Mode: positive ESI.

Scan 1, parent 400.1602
**++++, above 70% of base peak** 155.0340 [C7H7O4+] / 347.1136 [C18H19O7+ (loss of 2 H2O + NH3)] / 365.0868 / 365.1251 [C18H21O8+ (loss of H2O + NH3)]
**+++, 30-70%** 83.0498 [C5H7O+] / 85.0289 [C4H5O2+] / 99.0445 [C5H7O2+] / 101.0602 [C5H9O2+] / 111.0444 [C6H7O2+] / 127.0392 [C6H7O3+] / 169.0496 [C8H9O4+] / 173.0448 [C7H9O5+] / 273.1126 [C16H17O4+] / 301.1069 / 319.0816 [C16H15O7+ (loss of C2H11NO2)] / 319.1181 [C17H19O6+ (loss of CH7NO3)] / 329.1023 [C18H17O6+ (loss of H9NO3)] / 337.0920 [C16H17O8+ (loss of C2H9NO)] / 337.1302 [C17H21O7+ (loss of CH5NO2)] / 347.0766 / 383.0985 / 383.1416
**++, 10-30%** 87.0447 [C4H7O2+] / 97.0288 [C5H5O2+] / 113.0238 [C5H5O3+] / 187.0602 [C8H11O5+] / 213.0908 [C14H13O2+] / 245.0801 / 255.1032 [C16H15O3+] / 259.0963 / 273.0758 [C15H13O5+] / 291.0866 [C15H15O6+] / 301.0710 [C16H13O6+ (loss of C2H13NO3)] / 336.1071 / 364.1028 / 382.1066
Assignment: Likely formula C18H22O9 ([M+NH4]+, ion C18H26NO9+). tR 2.3 min.

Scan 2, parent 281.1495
**++++, above 70% of base peak** 281.1510 [C14H21N2O4+ precursor]
**++, 10-30%** 263.1041 / 263.1399 [C14H19N2O3+ (loss of H2O)]
**+, below 10%** 105.0704 [C8H9+] / 109.0652 [C7H9O+] / 119.0859 [C9H11+] / 124.0760 [C7H10NO+] / 135.0806 [C9H11O+] / 136.0620 / 147.0805 [C10H11O+] / 162.0409 / 175.0757 [C11H11O2+] / 176.1071 [C11H14NO+] / 179.1187 [C10H15N2O+] / 189.0916 [C12H13O2+ (loss of C2H8N2O2)] / 190.0868 [C11H12NO2+ (loss of C3H9NO2)] / 192.1017 [C11H14NO2+ (loss of C3H7NO2)] / 193.1339 [C11H17N2O+ (loss of C3H4O3)] / 194.1179 [C11H16NO2+ (loss of C3H5NO2)] / 207.1148 / 218.0815 [C12H12NO3+ (loss of C2H9NO)] / 218.1170 / 219.1137 [C12H15N2O2+ (loss of C2H6O2)] / 219.1493 [C13H19N2O+ (loss of CH2O3)] / 220.0979 [C12H14NO3+ (loss of C2H7NO)] / 221.0944 / 221.1295 [C12H17N2O2+ (loss of C2H4O2)] / 235.1109 / 235.1454 [C13H19N2O2+ (loss of CH2O2)] / 236.0905 / 237.1234 [C12H17N2O3+ (loss of C2H4O)] / 245.1294 [C14H17N2O2+ (loss of 2 H2O)] / 249.0888 / 253.0273 / 264.0874 / 264.1250
Assignment: Ion formula C14H21N2O4+; adduct and structure open. tR 2.4 min.

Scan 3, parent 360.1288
**++++, above 70% of base peak** 325.0921 [C15H17O8+ (loss of H2O + NH3)]
**+++, 30-70%** 233.0810 [C13H13O4+] / 251.0913 [C13H15O5+] / 261.0758 [C14H13O5+ (loss of CH9NO4)] / 261.1122 / 279.0868 [C14H15O6+ (loss of CH7NO3)] / 297.0959 / 307.0816 [C15H15O7+ (loss of 2 H2O + NH3)] / 307.1181 / 325.1285 / 343.1024
**++, 10-30%** 86.0971 / 159.0806 [C11H11O+] / 161.0964 [C11H13O+] / 163.0753 [C10H11O2+] / 175.0755 [C11H11O2+] / 179.0709 [C10H11O3+] / 189.0908 [C12H13O2+] / 191.0704 [C11H11O3+] / 205.0854 / 215.0708 [C13H11O3+] / 215.1074 [C14H15O2+] / 217.0851 / 219.0663 [C12H11O4+] / 219.1021 [C13H15O3+] / 235.0960 / 237.0764 [C12H13O5+] / 243.0652 [C14H11O4+] / 243.1021 / 263.0924 [C14H15O5+ (loss of CH7NO4)] / 265.0714 [C13H13O6+ (loss of C2H9NO3)] / 279.1229 / 289.0713 [C15H13O6+ (loss of H9NO3)] / 289.1079 / 324.1107 / 343.1386
Assignment: Likely formula C15H18O9 ([M+NH4]+, ion C15H22NO9+). tR 2.1 min.

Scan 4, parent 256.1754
**++++, above 70% of base peak** 89.0603 [C4H9O2+ (*CCOCCO)]
**+++, 30-70%** 133.0861 [C6H13O3+ (*CCOCCOCCO)] / 239.1490 [C10H23O6+ (loss of NH3)]
**+, below 10%** 151.0965 [C6H15O4+ (*OCCOCCOCCO)] / 177.1123 [C8H17O4+ (*CCOCCOCCOCCO)] / 195.1229 [C8H19O5+ (*OCCOCCOCCOCCO)] / 196.1331 / 238.1051
Assignment: Best structure, with high confidence: pentaethylene glycol, OCCOCCOCCOCCOCCO (C10H22O6, [M+NH4]+). Likely class: Organooxygen compounds. tR 1.9 min.
Chance of each structure for C10H22O6 [M+NH4]+: pentaethylene glycol, OCCOCCOCCOCCOCCO 0.91; other 0.09

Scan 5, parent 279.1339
**++++, above 70% of base peak** 279.1357 [C14H19N2O4+ precursor]
**++, 10-30%** 261.1241 [C14H17N2O3+ (loss of H2O)]
**+, below 10%** 83.0498 [C5H7O+] / 110.0606 [C6H8NO+] / 111.0445 [C6H7O2+] / 116.0709 [C5H10NO2+] / 124.0761 [C7H10NO+] / 126.0554 [C6H8NO2+] / 128.0705 [C6H10NO2+] / 136.0759 [C8H10NO+] / 142.0867 [C7H12NO2+] / 145.1016 [C11H13+] / 146.0603 [C9H8NO+] / 147.0921 [C9H11N2+] / 149.0237 [C8H5O3+] / 152.0706 [C8H10NO2+] / 162.0919 [C10H12NO+] / 163.0870 [C9H11N2O+] / 170.0813 [C8H12NO3+] / 173.0964 [C12H13O+] / 184.0974 [C9H14NO3+ (loss of C5H5NO)] / 202.1076 [C9H16NO4+ (loss of C5H3N)] / 216.1023 [C13H14NO2+ (loss of CH5NO2)] / 217.0981 [C12H13N2O2+ (loss of C2H6O2)] / 217.1338 [C13H17N2O+ (loss of CH2O3)] / 219.0577 / 219.1147 / 233.0927 [C12H13N2O3+ (loss of C2H6O)] / 233.1311 / 234.1127 [C13H16NO3+ (loss of CH3NO)] / 235.1071 / 235.1439 / 243.1160 / 247.1076 [C13H15N2O3+ (loss of CH4O)] / 261.0880 / 262.1081 [C14H16NO4+ (loss of NH3)]
Assignment: Ion formula C14H19N2O4+; adduct and structure open. tR 2.2 min.

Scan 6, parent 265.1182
**++++, above 70% of base peak** 265.1198 [C13H17N2O4+ precursor]
**++, 10-30%** 247.1083 [C13H15N2O3+ (loss of H2O)]
**+, below 10%** 86.0970 [C5H12N+] / 107.0859 [C8H11+] / 110.0605 [C6H8NO+] / 111.0444 [C6H7O2+] / 119.0858 [C9H11+] / 131.0856 [C10H11+] / 145.1010 [C11H13+] / 148.0758 [C9H10NO+] / 152.0708 [C8H10NO2+] / 159.0807 [C11H11O+] / 163.0757 [C10H11O2+] / 170.0816 [C8H12NO3+ (loss of C5H5NO)] / 174.0916 [C11H12NO+ (loss of C2H5NO3)] / 175.1240 [C11H15N2+ (loss of C2H2O4)] / 176.1073 [C11H14NO+ (loss of C2H3NO3)] / 177.0903 / 178.0866 [C10H12NO2+ (loss of C3H5NO2)] / 179.0818 [C9H11N2O2+ (loss of C4H6O2)] / 188.0920 [C8H14NO4+ (loss of C5H3N)] / 202.0864 [C12H12NO2+ (loss of CH5NO2)] / 203.1191 [C12H15N2O+ (loss of CH2O3)] / 204.1018 [C12H14NO2+ (loss of CH3NO2)] / 205.0978 [C11H13N2O2+ (loss of C2H4O2)] / 219.1161 / 220.0970 [C12H14NO3+ (loss of CH3NO)] / 220.1343 / 221.1280 / 229.0998 / 230.1174 / 237.1229 / 247.0715 / 247.1445 / 248.0914 / 248.1298
Assignment: Ion formula C13H17N2O4+; adduct and structure open. Possibly formed in the source. tR 1.9 min.

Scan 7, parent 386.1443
**++++, above 70% of base peak** 351.1094 [C17H19O8+ (loss of H2O + NH3)] / 369.1206
**+++, 30-70%** 85.0290 [C4H5O2+] / 111.0446 [C6H7O2+] / 155.0340 [C7H7O4+] / 259.0970 [C15H15O4+] / 287.0916 [C16H15O5+ (loss of CH9NO4)] / 305.1026 [C16H17O6+ (loss of CH7NO3)] / 323.1141 [C16H19O7+ (loss of CH5NO2)] / 333.0979 [C17H17O7+ (loss of 2 H2O + NH3)] / 351.0712 / 386.1416 [C17H24NO9+ precursor]
**++, 10-30%** 83.0497 [C5H7O+] / 87.0446 [C4H7O2+] / 97.0289 [C5H5O2+] / 99.0445 [C5H7O2+] / 104.1073 / 127.0391 [C6H7O3+] / 129.0550 [C6H9O3+] / 173.0446 [C7H9O5+] / 173.0964 [C12H13O+] / 184.0734 [C9H12O4+•] / 215.1068 [C14H15O2+] / 217.0865 [C13H13O3+] / 241.0853 / 245.0816 [C14H13O4+] / 277.1083 [C15H17O5+] / 287.1274 / 291.0867 [C15H15O6+ (loss of C2H9NO3)] / 305.0655 / 315.0859 / 322.0928 [C15H16NO7+ (loss of C2H8O2)] / 333.0597 / 333.1341 / 368.0973 / 368.1343 [C17H22NO8+ (loss of H2O)]
Assignment: Ion formula C17H24NO9+; adduct and structure open. tR 1.9 min.

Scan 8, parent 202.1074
**++++, above 70% of base peak** 98.0606 [C5H8NO+] / 140.0707 [C7H10NO2+ (loss of C2H6O2)]
**+++, 30-70%** 83.0498 [C5H7O+] / 84.0451 [C4H6NO+] / 99.0446 [C5H7O2+] / 110.0605 [C6H8NO+ (loss of C3H8O3)] / 111.0444 [C6H7O2+ (loss of C3H9NO2)] / 125.0599 [C7H9O2+ (loss of C2H7NO2)] / 126.0552 [C6H8NO2+ (loss of C3H8O2)] / 128.0709 [C6H10NO2+ (loss of C3H6O2)] / 142.0864 [C7H12NO2+ (loss of C2H4O2)] / 202.1071 [C9H16NO4+ precursor]
**++, 10-30%** 75.0448 [C3H7O2+] / 82.0659 [C5H8N+] / 86.0607 [C4H8NO+] / 90.0555 [C3H8NO2+] / 97.0652 [C6H9O+] / 100.0762 [C5H10NO+] / 124.0760 [C7H10NO+ (loss of C2H6O3)] / 142.1592 / 143.0703 [C7H11O3+ (loss of C2H5NO)] / 152.0708 [C8H10NO2+ (loss of CH6O2)] / 170.0813 [C8H12NO3+ (loss of CH4O)] / 184.0972 [C9H14NO3+ (loss of H2O)]
**+, below 10%** 85.0291 [C4H5O2+] / 96.0812 [C6H10N+] / 101.0600 [C5H9O2+] / 111.0558 / 113.0600 [C6H9O2+ (loss of C3H7NO2)] / 114.0553 [C5H8NO2+ (loss of C4H8O2)] / 114.0917 [C6H12NO+ (loss of C3H4O3)] / 138.0910 [C8H12NO+ (loss of CH2O2 + H2O)] / 142.0505 [C6H8NO3+ (loss of C3H8O)] / 160.0975 [C7H14NO3+ (loss of C2H2O)] / 166.0865 [C9H12NO2+ (loss of 2 H2O)] / 167.0704 [C9H11O3+ (loss of H2O + NH3)]
Assignment: Ion formula C9H16NO4+; adduct and structure open. Possibly formed in the source. tR 1.9 min.

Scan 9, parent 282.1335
**++++, above 70% of base peak** 282.1339 [C14H20NO5+ precursor]
**+++, 30-70%** 236.1282 [C13H18NO3+ (loss of CH2O2)]
**++, 10-30%** 178.0864 [C10H12NO2+] / 194.1177 [C11H16NO2+ (loss of C3H4O3)] / 224.0919 [C11H14NO4+ (loss of C3H6O)]
**+, below 10%** 80.0501 [C5H6N+] / 93.0704 [C7H9+] / 94.0657 [C6H8N+] / 105.0703 [C8H9+] / 107.0858 [C8H11+] / 111.0808 [C7H11O+] / 119.0858 [C9H11+] / 126.0552 [C6H8NO2+] / 131.0856 [C10H11+] / 132.0809 [C9H10N+] / 133.0650 [C9H9O+] / 134.0965 [C9H12N+] / 149.0962 [C10H13O+] / 151.0755 [C9H11O2+] / 160.0757 [C10H10NO+] / 163.1115 [C11H15O+] / 164.0701 / 170.0815 [C8H12NO3+] / 172.0608 [C7H10NO4+] / 176.1067 [C11H14NO+] / 190.1221 / 191.1066 [C12H15O2+ (loss of C2H5NO3)] / 197.0447 [C9H9O5+ (loss of C5H11N)] / 206.0815 [C11H12NO3+ (loss of C3H8O2)] / 218.1175 [C13H16NO2+ (loss of CH2O2 + H2O)] / 222.1125 [C12H16NO3+ (loss of C2H4O2)] / 240.1228 / 264.0872 / 264.1235 [C14H18NO4+ (loss of H2O)] / 264.1635 / 265.1185
Assignment: Likely formula C14H19NO5 ([M+H]+, ion C14H20NO5+). Likely class: Carboxylic acids and derivatives. tR 2.0 min.
Chance of each structure for C14H19NO5 [M+H]+: CC(=O)C=CC=C(C)C1CNC(C(=O)O)C1CC(=O)O (in silico) 0.22; other 0.78

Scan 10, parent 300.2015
**++++, above 70% of base peak** 89.0603 [C4H9O2+ (*CCOCCO)]
**+++, 30-70%** 133.0860 [C6H13O3+ (*CCOCCOCCO)] / 283.1752 [C12H27O7+ (loss of NH3)]
**++, 10-30%** 177.1123
**+, below 10%** 87.0446 / 98.0606 / 195.1232 [C8H19O5+ (*OCCOCCOCCOCCO)] / 208.0965 / 236.0909 / 239.1487 / 240.1591 / 254.1014 / 264.0870 / 265.1085 / 282.0964 / 282.1344 / 283.0827 / 283.1220
Assignment: Best structure, with high confidence: Hexaethylene glycol, OCCOCCOCCOCCOCCOCCO (C12H26O7, [M+NH4]+). Likely class: Organooxygen compounds. tR 2.3 min.
Chance of each structure for C12H26O7 [M+NH4]+: Hexaethylene glycol, OCCOCCOCCOCCOCCOCCO 0.94; other 0.06

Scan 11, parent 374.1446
**++++, above 70% of base peak** 321.0971 [C16H17O7+ (loss of 2 H2O + NH3)] / 339.1082 [C16H19O8+ (loss of H2O + NH3)]
**+++, 30-70%** 247.0961 / 275.0916 [C15H15O5+ (loss of CH9NO4)] / 293.1023 [C15H17O6+ (loss of CH7NO3)] / 311.1134 [C15H19O7+ (loss of CH5NO2)] / 339.0704 / 357.1191 [C16H21O9+ (loss of NH3)]
**++, 10-30%** 159.0807 [C11H11O+] / 163.0757 [C10H11O2+] / 175.0754 [C11H11O2+] / 177.0913 [C11H13O2+] / 187.0757 [C12H11O2+] / 189.0911 [C12H13O2+] / 201.0913 [C13H13O2+] / 203.0702 [C12H11O3+] / 203.1064 [C13H15O2+] / 205.0853 / 219.1013 / 221.0811 [C12H13O4+] / 229.0853 / 231.1015 [C14H15O3+] / 233.0800 / 249.1125 [C14H17O4+] / 257.0812 [C15H13O4+] / 261.0762 [C14H13O5+] / 265.0709 [C13H13O6+] / 265.1070 [C14H17O5+] / 279.0869 [C14H15O6+ (loss of C2H9NO3)] / 293.0659 [C14H13O7+ (loss of C2H11NO2)] / 303.0867 [C16H15O6+ (loss of H9NO3)] / 311.0762 / 321.0602 / 321.1334 / 357.0810
**+, below 10%** 247.0606 [C13H11O5+]
Assignment: Likely formula C16H20O9 ([M+NH4]+, ion C16H24NO9+). tR 2.2 min.

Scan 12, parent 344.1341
**++++, above 70% of base peak** 89.0603 [C4H9O2+] / 195.1229 / 309.0981 [C15H17O7+ (loss of H2O + NH3)]
**+++, 30-70%** 133.0860 [C6H13O3+] / 245.0811 [C14H13O4+ (loss of CH9NO4)] / 263.0920 [C14H15O5+ (loss of CH7NO3)] / 281.1036 [C14H17O6+ (loss of CH5NO2)] / 291.0872 [C15H15O6+ (loss of 2 H2O + NH3)] / 327.1104
**++, 10-30%** 110.0605 / 119.0860 [C9H11+] / 152.0713 [C8H10NO2+] / 175.0759 [C11H11O2+] / 177.0551 [C10H9O3+] / 177.1124 [C8H17O4+] / 189.0915 [C12H13O2+] / 191.1073 [C12H15O2+] / 194.0818 [C10H12NO3+] / 199.0755 [C13H11O2+] / 201.0913 [C13H13O2+] / 203.0712 [C12H11O3+] / 217.0866 [C13H13O3+] / 219.1022 [C13H15O3+] / 221.0822 [C12H13O4+] / 235.0969 [C13H15O4+] / 245.1176 / 249.0760 [C13H13O5+ (loss of C2H9NO3)] / 254.1026 [C12H16NO5+ (loss of C3H6O3)] / 273.0769 [C15H13O5+ (loss of H9NO3)] / 280.0840 / 291.1227 / 308.1151 / 309.1344 / 326.0878 / 326.1241 [C15H20NO7+ (loss of H2O)] / 327.2025
Assignment: Ion formula C15H22NO8+; adduct and structure open. tR 2.0 min.

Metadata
Source given for the study: environmental samples
Mass spectrometer: Q Exactive
Study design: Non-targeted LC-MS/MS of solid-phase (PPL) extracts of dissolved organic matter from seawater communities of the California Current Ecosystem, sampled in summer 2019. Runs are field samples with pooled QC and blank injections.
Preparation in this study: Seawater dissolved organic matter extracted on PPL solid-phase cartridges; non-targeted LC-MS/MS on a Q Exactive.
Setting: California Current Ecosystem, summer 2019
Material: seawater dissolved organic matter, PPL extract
Extract: PPL solid-phase extraction
Title: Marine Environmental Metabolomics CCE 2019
